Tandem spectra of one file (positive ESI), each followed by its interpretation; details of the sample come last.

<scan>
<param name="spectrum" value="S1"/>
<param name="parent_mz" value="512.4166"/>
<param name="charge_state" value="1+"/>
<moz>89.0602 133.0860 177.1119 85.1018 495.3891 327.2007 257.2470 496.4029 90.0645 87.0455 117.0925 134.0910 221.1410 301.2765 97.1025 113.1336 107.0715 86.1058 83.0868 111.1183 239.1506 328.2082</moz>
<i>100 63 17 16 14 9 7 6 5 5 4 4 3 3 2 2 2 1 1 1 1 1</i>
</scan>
Likely formula C26H54O8 ([M+NH4]+, ion C26H58NO8+). Confidence 0.99. tR 333 s.
Candidates for C26H54O8 [M+NH4]+, with the chance of each: Dodecylheptaglycol, CCCCCCCCCCCCOCCOCCOCCOCCOCCOCCOCCO: 0.61 | other: 0.39
Annotated peaks: m/z 85.1018 C6H13+ | m/z 89.0602 C4H9O2+ | m/z 117.0925 C6H13O2+ | m/z 133.0860 C6H13O3+ | m/z 495.3891 C26H55O8+

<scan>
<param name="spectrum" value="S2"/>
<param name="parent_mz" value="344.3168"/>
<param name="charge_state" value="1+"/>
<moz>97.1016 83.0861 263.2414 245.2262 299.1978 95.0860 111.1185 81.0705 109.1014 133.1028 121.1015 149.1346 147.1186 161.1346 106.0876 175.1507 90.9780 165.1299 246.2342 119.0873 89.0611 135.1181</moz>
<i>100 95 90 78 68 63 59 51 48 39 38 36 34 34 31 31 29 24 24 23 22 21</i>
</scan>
The ion is C20H42NO3+. Confidence 0.93. tR 333 s.
Annotated peaks: m/z 81.0705 C6H9+ | m/z 83.0861 C6H11+ | m/z 95.0860 C7H11+ | m/z 97.1016 C7H13+ | m/z 109.1014 C8H13+ | m/z 121.1015 C9H13+ | m/z 135.1181 C10H15+ | m/z 245.2262 C18H29+ | m/z 246.2342 C18H30+•

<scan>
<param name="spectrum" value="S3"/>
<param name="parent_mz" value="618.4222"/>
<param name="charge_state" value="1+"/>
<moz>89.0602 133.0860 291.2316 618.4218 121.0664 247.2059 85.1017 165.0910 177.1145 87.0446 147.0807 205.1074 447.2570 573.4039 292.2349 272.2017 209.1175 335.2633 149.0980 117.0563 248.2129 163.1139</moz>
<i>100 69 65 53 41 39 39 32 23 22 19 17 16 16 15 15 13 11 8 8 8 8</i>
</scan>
Likely formula C32H56O10 ([M+NH4]+, ion C32H60NO10+). Confidence 0.98. tR 335 s.
Candidates for C32H56O10 [M+NH4]+, with the chance of each: CCCCCCCCCc1ccc(OCCOCCOCCOCCOCCOCCOCCOCCC(=O)O)cc1: 0.30 | CCCCCCCCCc1ccc(OCCOCCOCCOCCOCCOCCOCCOCC(=O)OC)cc1: 0.03 | other: 0.67
Annotated peaks: m/z 85.1017 C6H13+ | m/z 87.0446 C4H7O2+ | m/z 89.0602 C4H9O2+ | m/z 133.0860 C6H13O3+ | m/z 147.0807 C10H11O+ | m/z 165.0910 C10H13O2+ | m/z 205.1074 C9H17O5+ | m/z 209.1175 C12H17O3+ | m/z 247.2059 C17H27O+ | m/z 272.2017 C18H26NO+ | m/z 291.2316 C19H31O2+ | m/z 335.2633 C24H33N+• | m/z 573.4039 C31H57O9+ | m/z 618.4218 precursor

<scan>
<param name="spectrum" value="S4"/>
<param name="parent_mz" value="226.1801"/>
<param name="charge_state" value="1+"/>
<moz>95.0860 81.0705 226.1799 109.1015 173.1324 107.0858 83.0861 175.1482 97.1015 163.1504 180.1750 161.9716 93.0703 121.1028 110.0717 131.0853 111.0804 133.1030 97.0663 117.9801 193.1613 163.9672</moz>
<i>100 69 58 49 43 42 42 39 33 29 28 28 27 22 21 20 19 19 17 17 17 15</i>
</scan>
The ion is C13H24NO2+. Confidence 0.95. tR 351 s.
Annotated peaks: m/z 81.0705 C6H9+ | m/z 83.0861 C6H11+ | m/z 93.0703 C7H9+ | m/z 95.0860 C7H11+ | m/z 97.1015 C7H13+ | m/z 107.0858 C8H11+ | m/z 109.1015 C8H13+ | m/z 111.0804 C7H11O+ | m/z 131.0853 C10H11+ | m/z 173.1324 C13H17+ | m/z 180.1750 C12H22N+ | m/z 226.1799 precursor

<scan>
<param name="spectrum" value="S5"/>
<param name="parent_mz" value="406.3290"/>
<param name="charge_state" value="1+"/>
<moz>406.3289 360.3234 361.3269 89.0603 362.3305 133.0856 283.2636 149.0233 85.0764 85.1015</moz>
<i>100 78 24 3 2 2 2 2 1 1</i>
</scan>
Likely formula C23H45NO3 ([M+Na]+, ion C23H45NNaO3+). Another ion of the same compound would help confirm this. Confidence 0.92. tR 352 s.
Annotated peaks: m/z 360.3234 C22H43NNaO+ | m/z 406.3289 precursor

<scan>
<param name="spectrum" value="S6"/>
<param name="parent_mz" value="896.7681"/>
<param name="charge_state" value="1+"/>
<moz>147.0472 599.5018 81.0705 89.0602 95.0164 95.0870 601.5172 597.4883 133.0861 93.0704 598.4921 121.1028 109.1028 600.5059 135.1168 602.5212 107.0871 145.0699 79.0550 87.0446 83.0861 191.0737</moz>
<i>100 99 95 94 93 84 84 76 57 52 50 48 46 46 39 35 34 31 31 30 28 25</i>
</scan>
Level 4: C57H102NO6+. tR 352 s.
Annotated peaks: m/z 79.0550 C6H7+ | m/z 81.0705 C6H9+ | m/z 83.0861 C6H11+ | m/z 87.0446 C4H7O2+ | m/z 93.0704 C7H9+ | m/z 135.1168 C10H15+ | m/z 191.0737 C14H9N+• | m/z 597.4883 C39H65O4+

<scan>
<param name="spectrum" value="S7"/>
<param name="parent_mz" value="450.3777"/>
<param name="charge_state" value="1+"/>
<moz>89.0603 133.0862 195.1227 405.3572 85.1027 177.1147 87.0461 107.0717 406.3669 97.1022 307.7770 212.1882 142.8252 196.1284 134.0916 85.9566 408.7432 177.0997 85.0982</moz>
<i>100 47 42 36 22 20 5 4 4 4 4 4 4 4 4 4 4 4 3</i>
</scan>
Likely formula C24H48O6 ([M+NH4]+, ion C24H52NO6+). Confidence 0.92. tR 360 s.
Annotated peaks: m/z 97.1022 C7H13+ | m/z 107.0717 C4H11O3+ | m/z 195.1227 C8H19O5+ | m/z 405.3572 C23H49O5+

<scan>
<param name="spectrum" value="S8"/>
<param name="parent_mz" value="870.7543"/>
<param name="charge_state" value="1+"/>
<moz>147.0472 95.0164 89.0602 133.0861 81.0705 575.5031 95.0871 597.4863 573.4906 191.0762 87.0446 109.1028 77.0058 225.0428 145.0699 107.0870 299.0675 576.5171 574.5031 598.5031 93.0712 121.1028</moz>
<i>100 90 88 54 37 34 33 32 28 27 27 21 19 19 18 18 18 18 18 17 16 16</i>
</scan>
triacylglycerol; TG 52:5; C55H96O6; [M+NH4]+. Sum composition; the individual chains are not resolved. tR 366 s.
Annotated peaks: m/z 81.0705 C6H9+ | m/z 87.0446 C4H7O2+ | m/z 93.0712 C7H9+ | m/z 107.0870 C8H11+ | m/z 573.4906 C37H65O4+ | m/z 575.5031 C37H67O4+

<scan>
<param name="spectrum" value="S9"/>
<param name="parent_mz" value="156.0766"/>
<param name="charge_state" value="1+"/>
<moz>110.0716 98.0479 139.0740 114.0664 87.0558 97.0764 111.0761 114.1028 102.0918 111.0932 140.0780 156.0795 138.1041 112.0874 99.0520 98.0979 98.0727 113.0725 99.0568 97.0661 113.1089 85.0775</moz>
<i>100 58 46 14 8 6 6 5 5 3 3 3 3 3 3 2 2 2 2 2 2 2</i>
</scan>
Likely formula C6H9N3O2 ([M+H]+, ion C6H10N3O2+). Confidence 0.80. tR 393 s.
Annotated peaks: m/z 87.0558 C3H7N2O+ | m/z 97.0764 C5H9N2+ | m/z 110.0716 C5H8N3+ | m/z 114.0664 C4H8N3O+ | m/z 139.0740 C6H9N3O+•

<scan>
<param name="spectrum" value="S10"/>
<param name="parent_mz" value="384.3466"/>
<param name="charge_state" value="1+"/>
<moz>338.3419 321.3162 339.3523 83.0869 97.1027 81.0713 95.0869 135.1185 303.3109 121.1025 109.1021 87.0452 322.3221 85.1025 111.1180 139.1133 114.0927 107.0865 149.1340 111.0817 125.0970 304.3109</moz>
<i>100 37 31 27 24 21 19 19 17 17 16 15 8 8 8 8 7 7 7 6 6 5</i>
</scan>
Likely formula C23H45NO3 ([M+H]+, ion C23H46NO3+). Confidence 0.96. tR 410 s.
Candidates for C23H45NO3 [M+H]+, with the chance of each: 23-amino-23-oxotricosanoic acid, NC(=O)CCCCCCCCCCCCCCCCCCCCCC(=O)O: 0.09 | 2-amino-8-oxotricosanoic acid, CCCCCCCCCCCCCCCC(=O)CCCCCC(N)C(=O)O: 0.05 | other: 0.86
Annotated peaks: m/z 85.1025 C6H13+ | m/z 87.0452 C4H7O2+ | m/z 95.0869 C7H11+ | m/z 107.0865 C8H11+ | m/z 109.1021 C8H13+ | m/z 111.0817 C7H11O+ | m/z 111.1180 C8H15+ | m/z 114.0927 C6H12NO+ | m/z 121.1025 C9H13+ | m/z 125.0970 C8H13O+ | m/z 139.1133 C9H15O+ | m/z 149.1340 C11H17+ | m/z 321.3162 C22H41O+ | m/z 338.3419 C22H44NO+

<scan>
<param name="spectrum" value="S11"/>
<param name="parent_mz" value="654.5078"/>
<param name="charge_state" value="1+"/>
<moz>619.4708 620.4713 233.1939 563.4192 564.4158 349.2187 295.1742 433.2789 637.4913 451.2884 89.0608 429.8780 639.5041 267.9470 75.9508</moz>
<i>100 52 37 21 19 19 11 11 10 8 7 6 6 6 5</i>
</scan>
The ion is C39H69NNaO5+. Another ion of the same compound would help confirm this. Confidence 0.96. tR 431 s.
Annotated peaks: m/z 349.2187 C24H29O2+

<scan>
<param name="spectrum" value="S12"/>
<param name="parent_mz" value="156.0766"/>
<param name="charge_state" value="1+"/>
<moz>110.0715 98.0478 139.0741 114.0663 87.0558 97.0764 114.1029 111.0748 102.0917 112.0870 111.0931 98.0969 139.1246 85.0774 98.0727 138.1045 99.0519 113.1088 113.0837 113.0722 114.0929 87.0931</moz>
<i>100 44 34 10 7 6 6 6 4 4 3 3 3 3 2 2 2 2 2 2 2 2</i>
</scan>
Likely formula C6H9N3O2 ([M+H]+, ion C6H10N3O2+). Confidence 0.80. tR 450 s.
Annotated peaks: m/z 87.0558 C3H7N2O+ | m/z 97.0764 C5H9N2+ | m/z 110.0715 C5H8N3+ | m/z 114.0663 C4H8N3O+ | m/z 139.0741 C6H9N3O+•

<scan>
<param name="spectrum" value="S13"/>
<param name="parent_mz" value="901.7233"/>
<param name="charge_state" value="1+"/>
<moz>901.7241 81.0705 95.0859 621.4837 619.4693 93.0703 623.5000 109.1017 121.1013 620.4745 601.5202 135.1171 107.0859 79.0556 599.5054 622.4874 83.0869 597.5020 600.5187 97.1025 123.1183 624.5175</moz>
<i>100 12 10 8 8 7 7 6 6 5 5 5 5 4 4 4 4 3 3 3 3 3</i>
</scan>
Likely formula C57H98O6 ([M+Na]+, ion C57H98NaO6+). Confidence 0.94. tR 453 s.
Annotated peaks: m/z 81.0705 C6H9+ | m/z 83.0869 C6H11+ | m/z 93.0703 C7H9+ | m/z 95.0859 C7H11+ | m/z 97.1025 C7H13+ | m/z 107.0859 C8H11+ | m/z 109.1017 C8H13+ | m/z 121.1013 C9H13+ | m/z 123.1183 C9H15+ | m/z 135.1171 C10H15+ | m/z 597.5020 C41H66NaO+ | m/z 619.4693 C39H64NaO4+ | m/z 901.7241 precursor

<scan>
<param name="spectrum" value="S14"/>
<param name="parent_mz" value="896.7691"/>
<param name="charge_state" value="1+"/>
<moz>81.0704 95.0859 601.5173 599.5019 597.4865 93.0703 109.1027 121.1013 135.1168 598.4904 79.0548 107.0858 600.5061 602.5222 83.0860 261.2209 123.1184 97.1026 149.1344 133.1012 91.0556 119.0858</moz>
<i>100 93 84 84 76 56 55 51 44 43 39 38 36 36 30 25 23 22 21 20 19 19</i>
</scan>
triacylglycerol; TG 54:6; C57H98O6; [M+NH4]+. Only the total of carbons and double bonds is known. tR 454 s.
Annotated peaks: m/z 79.0548 C6H7+ | m/z 81.0704 C6H9+ | m/z 83.0860 C6H11+ | m/z 91.0556 C7H7+ | m/z 93.0703 C7H9+ | m/z 95.0859 C7H11+ | m/z 97.1026 C7H13+ | m/z 107.0858 C8H11+ | m/z 119.0858 C9H11+ | m/z 121.1013 C9H13+ | m/z 133.1012 C10H13+ | m/z 135.1168 C10H15+

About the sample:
Source given for the study: environmental samples
MS platform: Q-Exactive
Preparation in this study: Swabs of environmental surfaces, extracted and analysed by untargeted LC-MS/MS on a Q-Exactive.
Setting: human habitat
Material: environmental swab
Data set: MS Human Habitat Group 2
Repository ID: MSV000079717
